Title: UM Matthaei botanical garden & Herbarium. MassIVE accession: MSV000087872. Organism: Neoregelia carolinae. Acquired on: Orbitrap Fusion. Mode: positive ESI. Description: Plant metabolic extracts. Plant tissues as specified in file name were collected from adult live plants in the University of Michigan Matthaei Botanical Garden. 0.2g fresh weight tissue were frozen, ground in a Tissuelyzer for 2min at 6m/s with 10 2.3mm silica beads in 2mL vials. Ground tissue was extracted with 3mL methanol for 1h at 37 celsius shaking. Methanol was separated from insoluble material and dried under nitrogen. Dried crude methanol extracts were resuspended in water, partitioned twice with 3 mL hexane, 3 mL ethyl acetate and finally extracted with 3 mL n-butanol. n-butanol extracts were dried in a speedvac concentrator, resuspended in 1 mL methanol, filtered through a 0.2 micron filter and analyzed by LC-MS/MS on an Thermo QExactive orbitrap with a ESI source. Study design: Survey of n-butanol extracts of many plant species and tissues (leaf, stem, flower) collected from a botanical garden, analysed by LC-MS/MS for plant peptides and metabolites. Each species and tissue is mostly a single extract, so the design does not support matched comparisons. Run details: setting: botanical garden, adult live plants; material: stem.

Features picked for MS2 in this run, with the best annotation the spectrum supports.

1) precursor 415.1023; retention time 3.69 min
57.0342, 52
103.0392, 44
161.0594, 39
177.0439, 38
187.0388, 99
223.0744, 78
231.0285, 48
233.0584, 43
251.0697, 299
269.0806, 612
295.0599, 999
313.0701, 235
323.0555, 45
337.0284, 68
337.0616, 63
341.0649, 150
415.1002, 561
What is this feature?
Ion formula C21H19O9+; adduct and structure open. (p = 0.99).
Assigned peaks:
- m/z 415.1002 C21H19O9+ (precursor)
- m/z 341.0649 C18H13O7+ (loss of C3H6O2)
- m/z 323.0555 C18H11O6+ (loss of C3H8O3)
- m/z 313.0701 C17H13O6+ (loss of C4H6O3)
- m/z 295.0599 C17H11O5+ (loss of C4H8O4)
- m/z 269.0806 C16H13O4+ (loss of C5H6O5)
- m/z 251.0697 C16H11O3+ (loss of C5H8O6)
- m/z 231.0285 C12H7O5+ (loss of C9H12O4)
- m/z 223.0744 C15H11O2+ (loss of C6H8O7)
- m/z 187.0388 C11H7O3+
- m/z 103.0392 C4H7O3+
- m/z 57.0342 C3H5O+

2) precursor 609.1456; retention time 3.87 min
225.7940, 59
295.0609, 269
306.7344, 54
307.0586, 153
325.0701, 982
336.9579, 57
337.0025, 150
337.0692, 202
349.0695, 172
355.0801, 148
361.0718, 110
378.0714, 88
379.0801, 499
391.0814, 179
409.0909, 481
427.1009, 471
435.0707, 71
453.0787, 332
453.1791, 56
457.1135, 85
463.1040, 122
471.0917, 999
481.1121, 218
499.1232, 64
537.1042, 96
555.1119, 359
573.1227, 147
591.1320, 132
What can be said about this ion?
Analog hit: 5,7-dihydroxy-3-(4-hydroxyphenyl)-6,8-bis[3,4,5-trihydroxy-6-(hydroxymethyl)oxan-2-yl]chromen-4-one | O=c1c(-c2ccc(O)cc2)coc2c(C3OC(CO)C(O)C(O)C3O)c(O)c(C3OC(CO)C(O)C(O)C3O)c(O)c12 | [M+H]+ | delta +13.9793 | +O -H2. Likely C27H28O16, observed as [M+H]+. The scaffold is a hypothesis.
Assigned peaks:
- m/z 591.1320 C27H27O15+ (loss of H2O)
- m/z 573.1227 C27H25O14+ (loss of 2 H2O)
- m/z 555.1119 C27H23O13+ (loss of 3 H2O)
- m/z 537.1042 C27H21O12+ (loss of H8O4)
- m/z 499.1232 C25H23O11+ (loss of C2H6O5)
- m/z 481.1121 C25H21O10+ (loss of C2H8O6)
- m/z 471.0917 C23H19O11+ (loss of C4H10O5)
- m/z 463.1040 C25H19O9+ (loss of C2H10O7)
- m/z 457.1135 C23H21O10+ (loss of C4H8O6)
- m/z 427.1009 C22H19O9+ (loss of C5H10O7)
- m/z 409.0909 C22H17O8+
- m/z 379.0801 C21H15O7+
- m/z 355.0801 C19H15O7+
- m/z 349.0695 C20H13O6+
- m/z 325.0701 C18H13O6+
- m/z 295.0609 C17H11O5+

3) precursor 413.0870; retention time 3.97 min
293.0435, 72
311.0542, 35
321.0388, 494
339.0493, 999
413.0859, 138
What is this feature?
Ion formula C21H17O9+; adduct and structure open. (p = 0.97).
Assigned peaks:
- m/z 413.0859 C21H17O9+ (precursor)
- m/z 339.0493 C18H11O7+ (loss of C3H6O2)
- m/z 293.0435 C17H9O5+ (loss of C4H8O4)
